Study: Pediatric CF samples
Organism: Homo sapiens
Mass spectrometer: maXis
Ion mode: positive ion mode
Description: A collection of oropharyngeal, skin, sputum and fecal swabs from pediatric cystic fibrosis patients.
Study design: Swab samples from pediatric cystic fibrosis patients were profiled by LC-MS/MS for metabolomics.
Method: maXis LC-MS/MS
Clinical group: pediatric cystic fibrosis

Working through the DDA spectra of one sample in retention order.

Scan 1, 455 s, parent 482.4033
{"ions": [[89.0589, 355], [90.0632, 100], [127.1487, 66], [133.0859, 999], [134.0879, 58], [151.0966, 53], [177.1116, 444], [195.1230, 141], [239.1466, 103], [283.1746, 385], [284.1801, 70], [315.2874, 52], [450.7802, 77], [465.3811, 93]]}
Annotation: Ion C25H56NO7+, likely [M+NH4]+ of C25H52O7; structure open. Likely class: Organooxygen compounds. (p = 0.90).
Ranked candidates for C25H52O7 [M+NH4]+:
CCCCCCCCCCCCCOCCOCCOCCOCCOCCOCCO 0.50
not listed 0.50
Fragment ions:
283.1746 C12H27O7+
195.1230 C8H19O5+
151.0966 C6H15O4+
127.1487 C9H19+

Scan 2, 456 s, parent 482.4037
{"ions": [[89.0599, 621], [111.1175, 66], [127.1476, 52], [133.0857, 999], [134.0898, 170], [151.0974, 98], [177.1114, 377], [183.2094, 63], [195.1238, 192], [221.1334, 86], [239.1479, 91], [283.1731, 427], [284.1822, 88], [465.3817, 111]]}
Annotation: Ion C25H56NO7+, likely [M+NH4]+ of C25H52O7; structure open. Likely class: Organooxygen compounds. (p = 0.91).
Ranked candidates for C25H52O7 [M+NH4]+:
CCCCCCCCCCCCCOCCOCCOCCOCCOCCOCCO 0.50
not listed 0.50
Fragment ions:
283.1731 C12H27O7+
239.1479 C10H23O6+
183.2094 C13H27+
127.1476 C9H19+
111.1175 C8H15+

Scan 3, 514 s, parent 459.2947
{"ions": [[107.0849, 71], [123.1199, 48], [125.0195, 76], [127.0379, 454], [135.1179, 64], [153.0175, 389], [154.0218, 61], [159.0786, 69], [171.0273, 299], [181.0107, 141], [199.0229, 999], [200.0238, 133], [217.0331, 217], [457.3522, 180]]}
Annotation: Ion C24H43O8+, likely [M+H]+ of C24H42O8; structure open. (p = 0.93).
Ranked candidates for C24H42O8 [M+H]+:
tetrabutyl butane-1,2,3,4-tetracarboxylate, CCCCOC(=O)CC(C(=O)OCCCC)C(CC(=O)OCCCC)C(=O)OCCCC 0.09
tetrakis(2-methylpropyl) butane-1,2,3,4-tetracarboxylate, CC(C)COC(=O)CC(C(=O)OCC(C)C)C(CC(=O)OCC(C)C)C(=O)OCC(C)C 0.04
not listed 0.87
Fragment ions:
217.0331 C8H9O7+
199.0229 C8H7O6+
171.0273 C7H7O5+
153.0175 C7H5O4+
127.0379 C6H7O3+
107.0849 C8H11+

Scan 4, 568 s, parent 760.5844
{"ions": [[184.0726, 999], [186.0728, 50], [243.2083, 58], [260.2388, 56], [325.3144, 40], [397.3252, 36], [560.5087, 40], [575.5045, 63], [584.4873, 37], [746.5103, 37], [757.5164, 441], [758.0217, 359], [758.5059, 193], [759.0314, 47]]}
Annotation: Fragments are those of a phosphatidylcholine. Mass fits PC 34:1, C42H82NO8P, as [M+H]+.
Fragment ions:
184.0726 C5H15NO4P+

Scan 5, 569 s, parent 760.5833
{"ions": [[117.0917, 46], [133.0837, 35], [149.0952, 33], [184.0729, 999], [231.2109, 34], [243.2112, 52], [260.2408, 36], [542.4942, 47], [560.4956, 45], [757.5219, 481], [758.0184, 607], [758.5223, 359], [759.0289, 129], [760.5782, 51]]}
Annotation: PC 34:1, C42H82NO8P, [M+H]+; phosphatidylcholine by its class-specific fragments.
Fragment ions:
760.5782 C42H83NO8P+ precursor
243.2112 C18H27+
184.0729 C5H15NO4P+

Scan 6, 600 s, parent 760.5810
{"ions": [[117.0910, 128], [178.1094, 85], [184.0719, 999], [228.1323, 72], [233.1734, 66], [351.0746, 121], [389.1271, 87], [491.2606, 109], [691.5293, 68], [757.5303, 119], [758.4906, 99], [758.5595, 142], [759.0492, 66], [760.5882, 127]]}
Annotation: Lipid: PC 34:1 (C42H82NO8P, [M+H]+). Sum composition; the individual chains are not resolved.
Fragment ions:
760.5882 C42H83NO8P+ precursor
233.1734 C12H25O4+
184.0719 C5H15NO4P+
117.0910 C6H13O2+

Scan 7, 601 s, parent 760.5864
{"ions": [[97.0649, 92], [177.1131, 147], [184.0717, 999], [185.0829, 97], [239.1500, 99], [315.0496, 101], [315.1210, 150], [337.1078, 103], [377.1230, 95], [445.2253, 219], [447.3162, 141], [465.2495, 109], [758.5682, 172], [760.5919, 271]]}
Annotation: Fragments are those of a phosphatidylcholine. Mass fits PC 34:1, C42H82NO8P, as [M+H]+.
Fragment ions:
760.5919 C42H83NO8P+ precursor
184.0717 C9H12O4+•
97.0649 C6H9O+

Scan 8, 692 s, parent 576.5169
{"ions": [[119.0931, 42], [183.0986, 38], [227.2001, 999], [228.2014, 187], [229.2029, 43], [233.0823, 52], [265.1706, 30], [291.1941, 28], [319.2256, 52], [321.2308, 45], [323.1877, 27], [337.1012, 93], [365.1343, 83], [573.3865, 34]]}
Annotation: Ion C33H70NO6+, likely [M+NH4]+ of C33H66O6; structure open. Likely class: Fatty Acyls. (p = 0.90).
Ranked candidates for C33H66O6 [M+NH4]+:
2-[2-[2-(2-tridecoxyethoxy)ethoxy]ethoxy]ethyl dodecanoate, CCCCCCCCCCCCCOCCOCCOCCOCCOC(=O)CCCCCCCCCCC 0.51
not listed 0.49
Fragment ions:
227.2001 C14H27O2+

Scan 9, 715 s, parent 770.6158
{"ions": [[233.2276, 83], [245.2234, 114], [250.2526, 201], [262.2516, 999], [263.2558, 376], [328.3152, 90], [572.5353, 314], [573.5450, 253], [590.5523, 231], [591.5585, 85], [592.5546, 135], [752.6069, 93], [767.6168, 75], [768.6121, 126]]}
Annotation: Lipid HexCer 38:2;O3 (C44H83NO9, [M+H]+); chains and positions are not fixed. (p = 0.94).
Fragment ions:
592.5546 C42H72O+•
573.5450 C35H73O5+
262.2516 C18H32N+
250.2526 C17H32N+

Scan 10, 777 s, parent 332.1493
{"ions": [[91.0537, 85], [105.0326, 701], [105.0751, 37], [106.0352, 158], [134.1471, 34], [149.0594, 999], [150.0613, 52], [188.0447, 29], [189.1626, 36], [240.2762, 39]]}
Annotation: [M+NH4]+ of C18H18O5: Diethylene glycol dibenzoate, O=C(OCCOCCOC(=O)c1ccccc1)c1ccccc1. Likely class: Benzene and substituted derivatives. (p = 0.94).
Ranked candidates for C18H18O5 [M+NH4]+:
Diethylene glycol dibenzoate, O=C(OCCOCCOC(=O)c1ccccc1)c1ccccc1 0.94
not listed 0.06
Fragment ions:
149.0594 C9H9O2+ (piece *CCOC(=O)c1ccccc1)
105.0326 C7H5O+ benzoyl
91.0537 C7H7+

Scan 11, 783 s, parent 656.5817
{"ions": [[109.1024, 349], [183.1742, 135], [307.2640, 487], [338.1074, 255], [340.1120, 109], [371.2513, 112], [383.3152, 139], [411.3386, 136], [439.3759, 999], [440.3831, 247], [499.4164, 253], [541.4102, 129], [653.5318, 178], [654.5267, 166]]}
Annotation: Level 3: TG 36:0 | C39H74O6 | [M+NH4]+.
Fragment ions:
439.3759 C27H51O4+
383.3152 C23H43O4+
183.1742 C12H23O+

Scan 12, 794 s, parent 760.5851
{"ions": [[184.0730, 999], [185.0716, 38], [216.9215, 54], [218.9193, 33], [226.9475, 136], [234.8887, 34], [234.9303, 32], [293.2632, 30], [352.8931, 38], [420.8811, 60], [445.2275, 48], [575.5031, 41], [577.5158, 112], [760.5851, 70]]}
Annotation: Level 3: PC 34:1 | C42H82NO8P | [M+H]+.
Fragment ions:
760.5851 C42H83NO8P+ precursor
577.5158 C37H69O4+
575.5031 C37H67O4+
184.0730 C5H15NO4P+

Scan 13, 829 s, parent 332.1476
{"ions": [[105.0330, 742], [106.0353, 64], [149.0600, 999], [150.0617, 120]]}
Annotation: [M+NH4]+ of C18H18O5: Diethylene glycol dibenzoate, O=C(OCCOCCOC(=O)c1ccccc1)c1ccccc1. Likely class: Benzene and substituted derivatives. (p = 0.96).
Ranked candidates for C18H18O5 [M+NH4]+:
Diethylene glycol dibenzoate, O=C(OCCOCCOC(=O)c1ccccc1)c1ccccc1 0.96
not listed 0.04
Fragment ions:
149.0600 C9H9O2+ (piece *CCOC(=O)c1ccccc1)
105.0330 C7H5O+ benzoyl

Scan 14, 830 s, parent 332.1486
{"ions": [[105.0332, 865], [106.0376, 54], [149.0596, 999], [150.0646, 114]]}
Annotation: [M+NH4]+ of C18H18O5: Diethylene glycol dibenzoate, O=C(OCCOCCOC(=O)c1ccccc1)c1ccccc1. Likely class: Benzene and substituted derivatives. (p = 0.96).
Ranked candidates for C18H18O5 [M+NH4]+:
Diethylene glycol dibenzoate, O=C(OCCOCCOC(=O)c1ccccc1)c1ccccc1 0.96
not listed 0.04
Fragment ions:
149.0596 C9H9O2+ (piece *CCOC(=O)c1ccccc1)
105.0332 C7H5O+ benzoyl
